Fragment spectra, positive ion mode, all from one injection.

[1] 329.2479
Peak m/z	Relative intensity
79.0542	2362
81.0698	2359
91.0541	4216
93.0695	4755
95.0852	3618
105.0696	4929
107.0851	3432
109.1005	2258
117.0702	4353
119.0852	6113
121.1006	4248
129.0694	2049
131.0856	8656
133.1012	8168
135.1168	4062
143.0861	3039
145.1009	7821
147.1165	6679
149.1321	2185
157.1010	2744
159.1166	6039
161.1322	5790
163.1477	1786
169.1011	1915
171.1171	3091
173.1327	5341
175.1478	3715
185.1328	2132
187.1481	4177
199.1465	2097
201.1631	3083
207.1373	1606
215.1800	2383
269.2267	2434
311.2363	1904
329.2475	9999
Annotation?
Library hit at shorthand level: FA 22:6 | C22H32O2 | [M+H]+. Compound class: fatty acid. Retention 480 s.
Peak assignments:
  329.2475 C22H33O2+ (precursor)
  311.2363 C22H31O+ (H2O lost)
  269.2267 C20H29+ (C2H4O2 lost)
  215.1800 C16H23+
  207.1373 C13H19O2+
  201.1631 C15H21+
  187.1481 C14H19+
  185.1328 C14H17+
  175.1478 C13H19+
  173.1327 C13H17+
  171.1171 C13H15+
  169.1011 C13H13+
  163.1477 C12H19+
  161.1322 C12H17+
  159.1166 C12H15+
  157.1010 C12H13+
  149.1321 C11H17+
  147.1165 C11H15+
  145.1009 C11H13+
  143.0861 C11H11+
  135.1168 C10H15+
  133.1012 C10H13+
  131.0856 C10H11+
  129.0694 C10H9+
  121.1006 C9H13+
  119.0852 C9H11+
  117.0702 C9H9+
  109.1005 C8H13+
  107.0851 C8H11+
  105.0696 C8H9+
  95.0852 C7H11+
  93.0695 C7H9+
  91.0541 C7H7+
  81.0698 C6H9+
  79.0542 C6H7+

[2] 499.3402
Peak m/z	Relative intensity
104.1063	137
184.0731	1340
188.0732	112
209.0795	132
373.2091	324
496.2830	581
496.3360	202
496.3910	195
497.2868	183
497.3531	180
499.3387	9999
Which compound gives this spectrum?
No confident match or formula. Retention 483 s.

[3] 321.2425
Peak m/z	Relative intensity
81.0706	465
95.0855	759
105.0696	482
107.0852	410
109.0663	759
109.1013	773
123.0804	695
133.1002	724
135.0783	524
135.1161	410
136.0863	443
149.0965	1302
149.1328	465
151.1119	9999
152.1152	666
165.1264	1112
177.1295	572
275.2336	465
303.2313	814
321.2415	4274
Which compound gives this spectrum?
Ion formula C20H33O3+; adduct and structure open. Estimated probability 1.00. Retention 483 s.
Peak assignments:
  321.2415 C20H33O3+ (precursor)
  303.2313 C20H31O2+ (H2O lost)
  151.1119 C10H15O+
  149.1328 C11H17+
  149.0965 C10H13O+
  135.1161 C10H15+
  123.0804 C8H11O+
  109.1013 C8H13+
  107.0852 C8H11+
  105.0696 C8H9+
  95.0855 C7H11+
  81.0706 C6H9+
Chance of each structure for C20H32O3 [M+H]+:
  12,15-Epoxy-13,14-dimethyloctadeca-12,14,16-trienoic acid, CC=Cc1oc(CCCCCCCCCCC(=O)O)c(C)c1C (44%)
  6-Oxocativic acid, CC1=CC(=O)C2C(C)(C)CCCC2(C)C1CCC(C)CC(=O)O (7%)
  other (49%)

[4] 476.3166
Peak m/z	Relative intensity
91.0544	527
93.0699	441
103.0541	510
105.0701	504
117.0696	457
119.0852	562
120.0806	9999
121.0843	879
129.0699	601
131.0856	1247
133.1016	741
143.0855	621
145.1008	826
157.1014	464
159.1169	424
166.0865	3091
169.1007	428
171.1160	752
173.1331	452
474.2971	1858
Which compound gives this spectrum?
[M+H]+ of FA 22:6 amide of phenylalanine, C31H41NO3; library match, given at the level the spectrum supports. (N-acyl amide). Retention 486 s.
Peak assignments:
  173.1331 C13H17+
  171.1160 C13H15+
  169.1007 C13H13+
  166.0865 C9H12NO2+
  159.1169 C12H15+
  157.1014 C12H13+
  145.1008 C11H13+
  143.0855 C11H11+
  133.1016 C10H13+
  131.0856 C10H11+
  129.0699 C10H9+
  120.0806 C8H10N+
  119.0852 C9H11+
  117.0696 C9H9+
  105.0701 C8H9+
  103.0541 C8H7+
  93.0699 C7H9+
  91.0544 C7H7+

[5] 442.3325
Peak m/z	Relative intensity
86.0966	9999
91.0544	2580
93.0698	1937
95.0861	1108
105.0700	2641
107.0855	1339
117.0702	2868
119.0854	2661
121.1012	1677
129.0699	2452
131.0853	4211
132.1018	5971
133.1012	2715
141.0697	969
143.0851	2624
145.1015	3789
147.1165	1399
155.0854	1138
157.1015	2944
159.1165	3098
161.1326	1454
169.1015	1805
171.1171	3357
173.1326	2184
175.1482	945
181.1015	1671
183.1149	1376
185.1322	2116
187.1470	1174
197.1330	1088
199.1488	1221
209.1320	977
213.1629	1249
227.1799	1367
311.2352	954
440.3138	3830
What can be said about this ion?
C28H44NO3+; most likely C28H43NO3 as [M+H]+. No structure assigned. Estimated probability 0.91. Retention 486 s.
Peak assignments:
  227.1799 C17H23+
  213.1629 C16H21+
  209.1320 C16H17+
  199.1488 C15H19+
  197.1330 C15H17+
  185.1322 C14H17+
  181.1015 C14H13+
  175.1482 C13H19+
  173.1326 C13H17+
  171.1171 C13H15+
  169.1015 C13H13+
  161.1326 C12H17+
  159.1165 C12H15+
  157.1015 C12H13+
  155.0854 C12H11+
  147.1165 C11H15+
  145.1015 C11H13+
  143.0851 C11H11+
  141.0697 C11H9+
  133.1012 C10H13+
  132.1018 C6H14NO2+
  131.0853 C10H11+
  129.0699 C10H9+
  121.1012 C9H13+
  119.0854 C9H11+
  117.0702 C9H9+
  107.0855 C8H11+
  105.0700 C8H9+
  95.0861 C7H11+
  93.0698 C7H9+
  91.0544 C7H7+
  86.0966 C5H12N+

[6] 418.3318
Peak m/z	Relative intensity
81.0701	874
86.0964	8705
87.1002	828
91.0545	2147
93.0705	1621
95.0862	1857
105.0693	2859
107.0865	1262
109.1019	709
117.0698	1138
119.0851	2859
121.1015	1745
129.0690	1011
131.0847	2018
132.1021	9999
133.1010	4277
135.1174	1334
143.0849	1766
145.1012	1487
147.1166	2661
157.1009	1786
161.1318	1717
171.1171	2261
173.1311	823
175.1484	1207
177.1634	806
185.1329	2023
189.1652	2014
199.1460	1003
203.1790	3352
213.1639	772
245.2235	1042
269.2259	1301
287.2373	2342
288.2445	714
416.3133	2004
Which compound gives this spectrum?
FA 20:4 amide of leucine, C26H43NO3, [M+H]+ (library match). Retention 490 s.
Peak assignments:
  287.2373 C20H31O+
  269.2259 C20H29+
  213.1639 C16H21+
  203.1790 C15H23+
  185.1329 C14H17+
  177.1634 C13H21+
  175.1484 C13H19+
  171.1171 C13H15+
  161.1318 C12H17+
  157.1009 C12H13+
  147.1166 C11H15+
  145.1012 C11H13+
  143.0849 C11H11+
  135.1174 C10H15+
  133.1010 C10H13+
  132.1021 C6H14NO2+
  131.0847 C10H11+
  129.0690 C10H9+
  121.1015 C9H13+
  119.0851 C9H11+
  117.0698 C9H9+
  109.1019 C8H13+
  107.0865 C8H11+
  105.0693 C8H9+
  95.0862 C7H11+
  93.0705 C7H9+
  91.0545 C7H7+
  86.0964 C5H12N+
  81.0701 C6H9+

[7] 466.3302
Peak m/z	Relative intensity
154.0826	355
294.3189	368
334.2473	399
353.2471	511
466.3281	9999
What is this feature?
C28H45NNaO3+; most likely C28H45NO3 as [M+Na]+. No structure assigned. Class: Carboxylic acids and derivatives. Another ion of the same compound would help confirm this. Estimated probability 0.92. Retention 495 s.
Peak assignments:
  466.3281 C28H45NNaO3+ (precursor)
  353.2471 C24H33O2+

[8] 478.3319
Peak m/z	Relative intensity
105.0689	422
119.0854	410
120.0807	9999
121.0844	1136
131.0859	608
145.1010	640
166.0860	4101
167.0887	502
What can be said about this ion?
[M+H]+ of FA 22:5 amide of phenylalanine, C31H43NO3; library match, given at the level the spectrum supports. Retention 496 s.
Peak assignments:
  166.0860 C9H12NO2+
  145.1010 C11H13+
  131.0859 C10H11+
  120.0807 C8H10N+
  119.0854 C9H11+

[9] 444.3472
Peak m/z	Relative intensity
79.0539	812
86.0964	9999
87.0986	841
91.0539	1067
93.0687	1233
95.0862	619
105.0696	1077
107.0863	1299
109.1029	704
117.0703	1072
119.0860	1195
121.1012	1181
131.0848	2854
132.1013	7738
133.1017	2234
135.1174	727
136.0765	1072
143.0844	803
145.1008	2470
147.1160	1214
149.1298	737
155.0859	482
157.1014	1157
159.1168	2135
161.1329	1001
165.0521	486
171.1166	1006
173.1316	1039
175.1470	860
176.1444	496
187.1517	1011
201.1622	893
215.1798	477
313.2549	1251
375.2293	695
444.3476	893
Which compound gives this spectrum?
[M+H]+ of FA 22:5 amide of leucine, C28H45NO3; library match, given at the level the spectrum supports. Compound class: N-acyl amide. Retention 498 s.
Peak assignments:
  444.3476 C28H46NO3+ (precursor)
  215.1798 C16H23+
  173.1316 C13H17+
  171.1166 C13H15+
  161.1329 C12H17+
  159.1168 C12H15+
  157.1014 C12H13+
  147.1160 C11H15+
  145.1008 C11H13+
  135.1174 C10H15+
  132.1013 C6H14NO2+
  131.0848 C10H11+
  121.1012 C9H13+
  119.0860 C9H11+
  117.0703 C9H9+
  107.0863 C8H11+
  105.0696 C8H9+
  95.0862 C7H11+
  91.0539 C7H7+
  86.0964 C5H12N+
  79.0539 C6H7+

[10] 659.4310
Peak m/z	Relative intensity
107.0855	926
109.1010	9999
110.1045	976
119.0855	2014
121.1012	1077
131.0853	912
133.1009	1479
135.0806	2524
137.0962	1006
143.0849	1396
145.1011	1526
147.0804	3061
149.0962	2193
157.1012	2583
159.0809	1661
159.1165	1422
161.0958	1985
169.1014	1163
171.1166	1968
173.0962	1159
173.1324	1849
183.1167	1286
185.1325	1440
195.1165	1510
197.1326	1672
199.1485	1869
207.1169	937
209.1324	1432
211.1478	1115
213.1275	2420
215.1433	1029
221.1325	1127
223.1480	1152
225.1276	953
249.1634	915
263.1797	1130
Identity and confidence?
Neutral formula C42H58O6 ([M+H]+); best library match Fucoxanthin, SMILES CC(=O)OC1CC(C)(C)C(=C=CC(C)=CC=CC(C)=CC=CC=C(C)C=CC=C(C)C(=O)CC23OC2(C)CC(O)CC3(C)C)C(C)(O)C1. Isomers are not excluded. Retention 513 s.
Peak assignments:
  263.1797 C20H23+
  249.1634 C19H21+
  225.1276 C16H17O+
  223.1480 C17H19+
  221.1325 C17H17+
  215.1433 C15H19O+
  213.1275 C15H17O+
  211.1478 C16H19+
  209.1324 C16H17+
  207.1169 C16H15+
  199.1485 C15H19+
  197.1326 C15H17+
  195.1165 C15H15+
  185.1325 C14H17+
  183.1167 C14H15+
  173.1324 C13H17+
  173.0962 C12H13O+
  171.1166 C13H15+
  169.1014 C13H13+
  161.0958 C11H13O+
  159.1165 C12H15+
  159.0809 C11H11O+
  157.1012 C12H13+
  149.0962 C10H13O+
  147.0804 C10H11O+
  145.1011 C11H13+
  143.0849 C11H11+
  137.0962 C9H13O+
  135.0806 C9H11O+
  133.1009 C10H13+
  121.1012 C9H13+
  119.0855 C9H11+
  109.1010 C8H13+
  107.0855 C8H11+

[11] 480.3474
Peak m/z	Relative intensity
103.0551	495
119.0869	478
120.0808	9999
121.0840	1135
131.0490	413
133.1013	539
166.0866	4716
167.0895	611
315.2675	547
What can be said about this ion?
C31H46NO3+; most likely C31H45NO3 as [M+H]+. No structure assigned. Class: Carboxylic acids and derivatives. Estimated probability 0.99. Retention 515 s.
Peak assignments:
  315.2675 C22H35O+
  166.0866 C9H12NO2+
  133.1013 C10H13+
  131.0490 C9H7O+
  120.0808 C8H10N+
  103.0551 C8H7+

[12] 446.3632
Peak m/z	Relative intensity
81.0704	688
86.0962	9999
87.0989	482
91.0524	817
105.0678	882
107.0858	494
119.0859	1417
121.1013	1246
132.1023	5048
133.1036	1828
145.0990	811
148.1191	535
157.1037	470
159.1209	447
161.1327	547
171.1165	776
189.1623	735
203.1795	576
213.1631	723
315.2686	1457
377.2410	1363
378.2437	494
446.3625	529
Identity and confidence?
Level 3: C28H47NO3 | [M+H]+ | FA 22:4 amide of leucine or isomer. Double-bond position and branching are not determined. Compound class: N-acyl amide. Retention 517 s.
Peak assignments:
  446.3625 C28H48NO3+ (precursor)
  315.2686 C22H35O+
  213.1631 C16H21+
  203.1795 C15H23+
  171.1165 C13H15+
  161.1327 C12H17+
  132.1023 C6H14NO2+
  121.1013 C9H13+
  119.0859 C9H11+
  107.0858 C8H11+
  86.0962 C5H12N+
  81.0704 C6H9+

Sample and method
Species: Kyphosus
Acquired on: maXis
Material: gut digesta
Method: polar C18, ESI positive, DDA, maXis HD
Gut section: midgut
Extract: 50% MeOH/H2O
Dataset: Fishgut Samples from Kona June 2019
